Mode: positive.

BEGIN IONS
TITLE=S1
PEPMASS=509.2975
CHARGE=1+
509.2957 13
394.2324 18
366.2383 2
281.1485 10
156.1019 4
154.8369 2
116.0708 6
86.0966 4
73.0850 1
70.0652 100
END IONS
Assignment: C25H41N4O7+; most likely C25H40N4O7 as [M+H]+. No structure assigned. It comes off at 5.6 min.
Annotated peaks: 509.2957: C25H41N4O7+ (precursor); 394.2324: C20H32N3O5+; 156.1019: C8H14NO2+; 116.0708: C5H10NO2+; 70.0652: C4H8N+

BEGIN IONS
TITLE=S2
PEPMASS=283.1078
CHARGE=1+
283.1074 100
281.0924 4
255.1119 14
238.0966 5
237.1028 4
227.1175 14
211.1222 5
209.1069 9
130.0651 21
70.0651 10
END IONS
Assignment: Composition C16H15N2O3+; not identified further. It comes off at 5.4 min.
Annotated peaks: 283.1074: C16H15N2O3+ (precursor); 255.1119: C15H15N2O2+ (CO lost); 237.1028: C15H13N2O+ (CH2O2 lost); 227.1175: C14H15N2O+ (C2O2 lost); 211.1222: C14H15N2+ (C2O3 lost); 209.1069: C14H13N2+ (C2H2O3 lost); 130.0651: C9H8N+; 70.0651: C4H8N+

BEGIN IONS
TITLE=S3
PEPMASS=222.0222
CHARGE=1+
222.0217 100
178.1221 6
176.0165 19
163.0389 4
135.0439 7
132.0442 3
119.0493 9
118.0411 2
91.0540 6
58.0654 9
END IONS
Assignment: C10H8NO3S+; most likely C10H7NO3S as [M+H]+. No structure assigned. It comes off at 5.3 min.
Annotated peaks: 222.0217: C10H8NO3S+ (precursor); 176.0165: C9H6NOS+ (CH2O2 lost); 163.0389: C9H7O3+ (CHNS lost); 135.0439: C8H7O2+ (C2HNOS lost); 132.0442: C8H6NO+ (C2H2O2S lost); 119.0493: C8H7O+; 118.0411: C8H6O+•; 91.0540: C7H7+
Chance of each structure for C10H7NO3S [M+H]+: 4-(4-hydroxyphenyl)-1,3-thiazole-2-carboxylic acid, O=C(O)c1nc(-c2ccc(O)cc2)cs1 0.07; Aeruginoic acid, O=C(O)c1csc(-c2ccccc2O)n1 0.05; something else 0.88

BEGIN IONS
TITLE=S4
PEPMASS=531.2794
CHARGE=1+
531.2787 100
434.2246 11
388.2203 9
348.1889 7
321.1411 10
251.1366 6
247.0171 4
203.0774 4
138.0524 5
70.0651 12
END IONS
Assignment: C25H40N4NaO7+; most likely C25H40N4O7 as [M+Na]+. No structure assigned. It comes off at 5.6 min.
Annotated peaks: 531.2787: C25H40N4NaO7+ (precursor); 434.2246: C20H33N3NaO6+ (C5H7NO lost); 388.2203: C19H31N3NaO4+; 348.1889: C16H27N3NaO4+; 251.1366: C11H20N2NaO3+; 203.0774: C6H11N4O4+; 138.0524: C5H9NNaO2+; 70.0651: C4H8N+

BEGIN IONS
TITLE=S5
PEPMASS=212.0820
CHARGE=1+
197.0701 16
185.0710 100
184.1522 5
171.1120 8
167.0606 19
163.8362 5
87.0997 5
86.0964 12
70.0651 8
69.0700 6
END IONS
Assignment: C12H10N3O+; most likely C12H9N3O as [M+H]+. No structure assigned. It comes off at 5.4 min.
Annotated peaks: 185.0710: C11H9N2O+ (HCN lost); 167.0606: C11H7N2+ (CH3NO lost)
Chance of each structure for C12H9N3O [M+H]+: 9H-Pyrido[3,4-b]indole-1-carboxamide, NC(=O)c1nccc2c1[nH]c1ccccc12 0.25; 9H-pyrido[3,4-b]indole-3-carboxamide, NC(=O)c1cc2c(cn1)[nH]c1ccccc12 0.12; something else 0.63

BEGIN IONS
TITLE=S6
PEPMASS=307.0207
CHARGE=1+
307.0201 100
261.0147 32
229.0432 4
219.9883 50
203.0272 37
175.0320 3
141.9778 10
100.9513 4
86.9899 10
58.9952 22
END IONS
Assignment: Composition C13H11N2O3S2+; not identified further. It comes off at 5.8 min.
Annotated peaks: 307.0201: C13H11N2O3S2+ (precursor); 261.0147: C12H9N2OS2+ (CH2O2 lost); 229.0432: C12H9N2OS+ (CH2O2S lost); 219.9883: C10H6NOS2+ (C3H5NO2 lost); 203.0272: C10H7N2OS+; 175.0320: C9H7N2S+; 141.9778: C5H4NS2+; 100.9513: C3HS2+; 86.9899: C3H3OS+; 58.9952: C2H3S+

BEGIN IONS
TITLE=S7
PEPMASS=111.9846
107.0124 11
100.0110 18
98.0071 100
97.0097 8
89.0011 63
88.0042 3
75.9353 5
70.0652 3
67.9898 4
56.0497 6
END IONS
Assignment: Not annotated. It comes off at 5.7 min.

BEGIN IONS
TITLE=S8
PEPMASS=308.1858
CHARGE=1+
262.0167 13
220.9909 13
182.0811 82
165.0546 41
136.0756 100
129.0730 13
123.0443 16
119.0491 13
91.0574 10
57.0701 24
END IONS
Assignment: [M+H]+ of C17H25NO4. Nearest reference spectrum Tyr-C8:0, CCCCCCCC(=O)NC(Cc1ccc(O)cc1)C(=O)O; the fit is partial, so an isomer is as likely. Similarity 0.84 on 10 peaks. It comes off at 5.7 min.
Annotated peaks: 182.0811: C9H12NO3+; 165.0546: C9H9O3+; 136.0756: C8H10NO+; 123.0443: C7H7O2+; 119.0491: C8H7O+; 57.0701: C4H9+

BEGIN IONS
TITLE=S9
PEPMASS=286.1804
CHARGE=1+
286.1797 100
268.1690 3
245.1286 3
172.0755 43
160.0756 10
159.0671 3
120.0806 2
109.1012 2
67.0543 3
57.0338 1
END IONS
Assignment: C18H24NO2+; most likely C18H23NO2 as [M+H]+. No structure assigned. It comes off at 5.6 min.
Annotated peaks: 286.1797: C18H24NO2+ (precursor); 268.1690: C18H22NO+ (H2O lost); 172.0755: C11H10NO+; 160.0756: C10H10NO+; 120.0806: C8H10N+; 67.0543: C5H7+

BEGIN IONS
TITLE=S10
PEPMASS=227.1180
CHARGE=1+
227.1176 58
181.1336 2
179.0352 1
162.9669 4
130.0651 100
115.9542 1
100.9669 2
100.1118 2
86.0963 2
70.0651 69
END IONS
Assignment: Composition C14H15N2O+; not identified further. Class: Indoles and derivatives. It comes off at 5.4 min.
Annotated peaks: 227.1176: C14H15N2O+ (precursor); 130.0651: C9H8N+ (C5H7NO lost); 70.0651: C4H8N+

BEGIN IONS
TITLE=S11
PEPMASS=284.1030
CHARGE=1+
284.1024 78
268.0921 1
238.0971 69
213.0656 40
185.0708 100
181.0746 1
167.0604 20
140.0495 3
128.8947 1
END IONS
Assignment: C15H14N3O3+; most likely C15H13N3O3 as [M+H]+. No structure assigned. It comes off at 5.8 min.
Annotated peaks: 284.1024: C15H14N3O3+ (precursor); 238.0971: C14H12N3O+ (CH2O2 lost); 213.0656: C12H9N2O2+ (C3H5NO lost); 185.0708: C11H9N2O+ (C4H5NO2 lost); 167.0604: C11H7N2+
Chance of each structure for C15H13N3O3 [M+H]+: 2-(9H-pyrido[3,4-b]indole-3-carbonylamino)propanoic acid, CC(NC(=O)c1cc2c(cn1)[nH]c1ccccc12)C(=O)O 0.29; CC(NC(=O)c1nccc2c1[nH]c1ccccc12)C(=O)O (in silico) 0.15; something else 0.56

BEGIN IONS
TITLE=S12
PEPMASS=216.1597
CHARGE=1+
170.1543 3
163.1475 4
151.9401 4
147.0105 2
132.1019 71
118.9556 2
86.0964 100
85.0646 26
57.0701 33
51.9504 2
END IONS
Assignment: C11H22NO3+; most likely C11H21NO3 as [M+H]+. No structure assigned. It comes off at 5.3 min.
Annotated peaks: 132.1019: C6H14NO2+ (C5H8O lost); 86.0964: C5H12N+; 85.0646: C5H9O+; 57.0701: C4H9+
Chance of each structure for C11H21NO3 [M+H]+: 4-methyl-2-(3-methylbutanoylamino)pentanoic acid, CC(C)CC(=O)NC(CC(C)C)C(=O)O (in silico) 0.05; 4-methyl-2-(2-methylbutanoylamino)pentanoic acid, CCC(C)C(=O)NC(CC(C)C)C(=O)O 0.05; something else 0.90

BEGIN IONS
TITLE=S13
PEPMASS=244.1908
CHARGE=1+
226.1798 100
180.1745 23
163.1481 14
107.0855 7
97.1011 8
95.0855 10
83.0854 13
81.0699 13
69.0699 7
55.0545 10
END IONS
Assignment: C13H26NO3+; most likely C13H25NO3 as [M+H]+. No structure assigned. It comes off at 5.5 min.
Annotated peaks: 226.1798: C13H24NO2+ (H2O lost); 180.1745: C12H22N+ (CH2O2 + H2O lost); 163.1481: C12H19+ (CH7NO3 lost); 107.0855: C8H11+; 97.1011: C7H13+; 95.0855: C7H11+; 83.0854: C6H11+; 81.0699: C6H9+; 69.0699: C5H9+; 55.0545: C4H7+
Chance of each structure for C13H25NO3 [M+H]+: 13-amino-13-oxotridecanoic acid, NC(=O)CCCCCCCCCCCC(=O)O (in silico) 0.21; something else 0.79

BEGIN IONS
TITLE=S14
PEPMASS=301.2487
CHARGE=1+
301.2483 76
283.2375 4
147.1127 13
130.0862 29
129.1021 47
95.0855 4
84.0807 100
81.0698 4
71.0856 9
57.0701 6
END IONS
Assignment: Putatively Lys-C10:0 (C16H32N2O3, [M+H]+): C(CN)CCC(NC(=O)CCCCCCCCC)C(=O)O The spectrum does not separate it from C10:0 N-Acyl Lysine (CCCCCCCCCC(=O)NCCCCC(N)C(=O)O). It comes off at 5.4 min.
Annotated peaks: 301.2483: C16H33N2O3+ (precursor); 283.2375: C16H31N2O2+ (H2O lost); 147.1127: C6H15N2O2+; 130.0862: C6H12NO2+; 129.1021: C6H13N2O+; 95.0855: C7H11+; 84.0807: C5H10N+; 81.0698: C6H9+; 71.0856: C5H11+; 57.0701: C4H9+

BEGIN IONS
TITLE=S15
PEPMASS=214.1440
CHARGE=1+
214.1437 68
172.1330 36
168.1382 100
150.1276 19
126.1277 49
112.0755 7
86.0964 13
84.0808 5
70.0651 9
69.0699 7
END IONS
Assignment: C11H20NO3+; most likely C11H19NO3 as [M+H]+. No structure assigned. It comes off at 5.3 min.
Annotated peaks: 214.1437: C11H20NO3+ (precursor); 172.1330: C9H18NO2+ (C2H2O lost); 168.1382: C10H18NO+ (CH2O2 lost); 150.1276: C10H16N+ (CH2O2 + H2O lost); 126.1277: C8H16N+ (C3H4O3 lost); 112.0755: C6H10NO+; 86.0964: C5H12N+; 84.0808: C5H10N+; 70.0651: C4H8N+; 69.0699: C5H9+
Chance of each structure for C11H19NO3 [M+H]+: 4-methyl-2-[[(Z)-4-oxopent-2-en-2-yl]amino]pentanoic acid, CC(=O)C=C(C)NC(CC(C)C)C(=O)O 0.30; CCC(C)C(NC(C)=CC(C)=O)C(=O)O (in silico) 0.03; something else 0.67

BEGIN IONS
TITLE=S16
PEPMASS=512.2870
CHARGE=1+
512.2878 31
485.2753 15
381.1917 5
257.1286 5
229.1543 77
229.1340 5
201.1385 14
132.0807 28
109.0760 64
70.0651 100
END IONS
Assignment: C27H38N5O5+; most likely C27H37N5O5 as [M+H]+. No structure assigned. It comes off at 5.8 min.
Annotated peaks: 512.2878: C27H38N5O5+ (precursor); 485.2753: C26H37N4O5+ (HCN lost); 381.1917: C21H25N4O3+; 257.1286: C15H17N2O2+; 229.1543: C11H21N2O3+; 229.1340: C14H17N2O+; 201.1385: C13H17N2+; 132.0807: C9H10N+; 109.0760: C6H9N2+; 70.0651: C4H8N+

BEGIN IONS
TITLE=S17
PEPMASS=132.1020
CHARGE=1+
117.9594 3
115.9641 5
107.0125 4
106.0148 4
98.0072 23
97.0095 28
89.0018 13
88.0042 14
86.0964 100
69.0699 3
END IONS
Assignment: C6H14NO2+; most likely C6H13NO2 as [M+H]+. No structure assigned. It comes off at 5.8 min.
Annotated peaks: 86.0964: C5H12N+ (CH2O2 lost)
Chance of each structure for C6H13NO2 [M+H]+: Leucine, CC(C)CC(N)C(=O)O 0.13; Isoleucine, CCC(C)C(N)C(=O)O 0.06; Norleucine, CCCCC(N)C(=O)O 0.04; something else 0.77

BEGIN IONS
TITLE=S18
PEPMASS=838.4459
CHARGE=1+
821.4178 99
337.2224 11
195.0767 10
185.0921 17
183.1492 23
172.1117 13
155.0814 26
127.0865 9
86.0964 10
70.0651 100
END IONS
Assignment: C41H60N9O10+; most likely C41H56N8O10 as [M+NH4]+. No structure assigned. It comes off at 5.4 min.
Annotated peaks: 821.4178: C41H57N8O10+ (NH3 lost); 195.0767: C9H11N2O3+; 185.0921: C8H13N2O3+; 183.1492: C10H19N2O+; 172.1117: C12H14N+; 155.0814: C7H11N2O2+; 127.0865: C6H11N2O+; 86.0964: C5H12N+; 70.0651: C4H8N+

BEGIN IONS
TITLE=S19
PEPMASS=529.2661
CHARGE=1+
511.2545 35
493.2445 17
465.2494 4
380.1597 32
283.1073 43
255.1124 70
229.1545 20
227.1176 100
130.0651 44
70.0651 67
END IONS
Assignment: Composition C27H37N4O7+; not identified further. Another ion of the same compound would help confirm this. It comes off at 5.3 min.
Annotated peaks: 511.2545: C27H35N4O6+ (H2O lost); 493.2445: C27H33N4O5+ (2 H2O lost); 465.2494: C26H33N4O4+ (CH2O2 + H2O lost); 380.1597: C21H22N3O4+; 283.1073: C16H15N2O3+; 255.1124: C15H15N2O2+; 229.1545: C11H21N2O3+; 227.1176: C14H15N2O+; 130.0651: C9H8N+; 70.0651: C4H8N+

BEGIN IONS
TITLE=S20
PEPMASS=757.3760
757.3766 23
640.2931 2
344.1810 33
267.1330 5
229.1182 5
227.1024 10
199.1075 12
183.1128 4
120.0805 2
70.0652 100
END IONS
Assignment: Unassigned. It comes off at 5.5 min.

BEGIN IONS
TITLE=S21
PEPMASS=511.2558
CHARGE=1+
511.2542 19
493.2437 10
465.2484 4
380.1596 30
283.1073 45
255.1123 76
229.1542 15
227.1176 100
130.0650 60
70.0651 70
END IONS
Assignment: C27H35N4O6+; most likely C27H34N4O6 as [M+H]+. No structure assigned. It comes off at 5.3 min.
Annotated peaks: 511.2542: C27H35N4O6+ (precursor); 493.2437: C27H33N4O5+ (H2O lost); 380.1596: C21H22N3O4+; 283.1073: C16H15N2O3+; 255.1123: C15H15N2O2+; 229.1542: C11H21N2O3+; 227.1176: C14H15N2O+; 130.0650: C9H8N+; 70.0651: C4H8N+

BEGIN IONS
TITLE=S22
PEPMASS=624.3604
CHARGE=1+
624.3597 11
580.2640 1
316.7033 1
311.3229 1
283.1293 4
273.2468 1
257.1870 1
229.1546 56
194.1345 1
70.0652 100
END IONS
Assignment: Unassigned. It comes off at 5.5 min.

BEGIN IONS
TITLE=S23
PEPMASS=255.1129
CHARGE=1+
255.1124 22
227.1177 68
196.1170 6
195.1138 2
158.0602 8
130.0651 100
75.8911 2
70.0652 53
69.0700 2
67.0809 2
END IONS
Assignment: Composition C15H15N2O2+; not identified further. Class: Carboxylic acids and derivatives. It comes off at 5.4 min.
Annotated peaks: 255.1124: C15H15N2O2+ (precursor); 227.1177: C14H15N2O+ (CO lost); 158.0602: C10H8NO+ (C5H7NO lost); 130.0651: C9H8N+; 70.0652: C4H8N+

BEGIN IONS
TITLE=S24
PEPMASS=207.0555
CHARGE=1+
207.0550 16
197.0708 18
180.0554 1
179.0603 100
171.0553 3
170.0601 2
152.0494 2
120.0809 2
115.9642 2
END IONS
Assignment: Composition C13H7N2O+; not identified further. It comes off at 5.4 min.
Annotated peaks: 207.0550: C13H7N2O+ (precursor); 179.0603: C12H7N2+ (CO lost)

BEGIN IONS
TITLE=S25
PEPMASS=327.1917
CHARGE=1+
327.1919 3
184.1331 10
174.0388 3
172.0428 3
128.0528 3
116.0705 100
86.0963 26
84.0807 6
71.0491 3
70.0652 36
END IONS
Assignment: C16H27N2O5+; most likely C16H26N2O5 as [M+H]+. No structure assigned. It comes off at 5.7 min.
Annotated peaks: 327.1919: C16H27N2O5+ (precursor); 184.1331: C10H18NO2+; 116.0705: C5H10NO2+; 86.0963: C5H12N+; 84.0807: C5H10N+; 70.0652: C4H8N+

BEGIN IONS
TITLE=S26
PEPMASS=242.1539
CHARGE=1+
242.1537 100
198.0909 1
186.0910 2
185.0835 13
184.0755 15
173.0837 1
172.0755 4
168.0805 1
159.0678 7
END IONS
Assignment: Level 3: C16H19NO | [M+H]+ | 2-(hept-2-en-1-yl)quinolin-4(1H)-one or isomer | C(CC)CC=CCc1cc(=O)c2ccccc2[nH]1. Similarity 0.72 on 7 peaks. It comes off at 5.8 min.
Annotated peaks: 242.1537: C16H20NO+ (precursor); 198.0909: C13H12NO+ (C3H8 lost); 186.0910: C12H12NO+ (C4H8 lost); 185.0835: C12H11NO+•; 184.0755: C12H10NO+ (C4H10 lost); 172.0755: C11H10NO+ (C5H10 lost); 159.0678: C10H9NO+•

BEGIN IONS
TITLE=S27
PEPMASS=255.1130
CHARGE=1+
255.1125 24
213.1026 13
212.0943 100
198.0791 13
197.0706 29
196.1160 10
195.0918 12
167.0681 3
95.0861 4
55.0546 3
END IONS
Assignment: C15H15N2O2+; most likely C15H14N2O2 as [M+H]+. No structure assigned. It comes off at 5.7 min.
Annotated peaks: 255.1125: C15H15N2O2+ (precursor); 213.1026: C13H13N2O+ (C2H2O lost); 212.0943: C13H12N2O+•; 198.0791: C12H10N2O+•; 197.0706: C12H9N2O+ (C3H6O lost); 195.0918: C13H11N2+ (C2H4O2 lost)

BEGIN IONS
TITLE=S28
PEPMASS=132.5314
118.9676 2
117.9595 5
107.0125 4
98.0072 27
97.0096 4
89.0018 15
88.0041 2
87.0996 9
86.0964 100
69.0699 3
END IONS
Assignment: No confident match or formula. It comes off at 5.8 min.

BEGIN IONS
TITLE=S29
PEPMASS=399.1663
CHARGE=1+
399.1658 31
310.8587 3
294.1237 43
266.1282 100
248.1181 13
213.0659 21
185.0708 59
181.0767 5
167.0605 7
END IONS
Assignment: C20H23N4O5+; most likely C20H22N4O5 as [M+H]+. No structure assigned. It comes off at 5.8 min.
Annotated peaks: 399.1658: C20H23N4O5+ (precursor); 294.1237: C17H16N3O2+; 266.1282: C16H16N3O+; 248.1181: C16H14N3+; 213.0659: C12H9N2O2+; 185.0708: C11H9N2O+; 181.0767: C12H9N2+; 167.0605: C11H7N2+
Chance of each structure for C20H22N4O5 [M+H]+: CC(C)C(NC(=O)c1cc2c(cn1)[nH]c1ccccc12)C(=O)NC(CO)C(=O)O (in silico) 0.21; something else 0.79

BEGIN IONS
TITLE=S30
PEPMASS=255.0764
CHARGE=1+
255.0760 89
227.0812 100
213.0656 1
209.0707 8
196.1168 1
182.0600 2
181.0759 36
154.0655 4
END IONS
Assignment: C14H11N2O3+; most likely C14H10N2O3 as [M+H]+. No structure assigned. It comes off at 5.5 min.
Annotated peaks: 255.0760: C14H11N2O3+ (precursor); 227.0812: C13H11N2O2+ (CO lost); 209.0707: C13H9N2O+ (CH2O2 lost); 181.0759: C12H9N2+ (C2H2O3 lost); 154.0655: C11H8N+
Chance of each structure for C14H10N2O3 [M+H]+: 9H-Pyrido(3,4-b)indole-3-carboxylic acid, 1-acetyl-, CC(=O)c1nc(C(=O)O)cc2c1[nH]c1ccccc12 0.15; O=C(O)c1cc2c([nH]c3ccccc32)c(C=CO)n1 (in silico) 0.10; something else 0.75

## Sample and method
Sample origin: Pseudomonas aeruginosa
Mass spectrometer: Q Exactive
Strain: isolate VVP77
Health: cystic fibrosis clinical isolate
Medium: Lysogeny Broth (LB)
Extract: methanol
Material: culture
Dataset: P aeruginosa specialized metabolome
Accession: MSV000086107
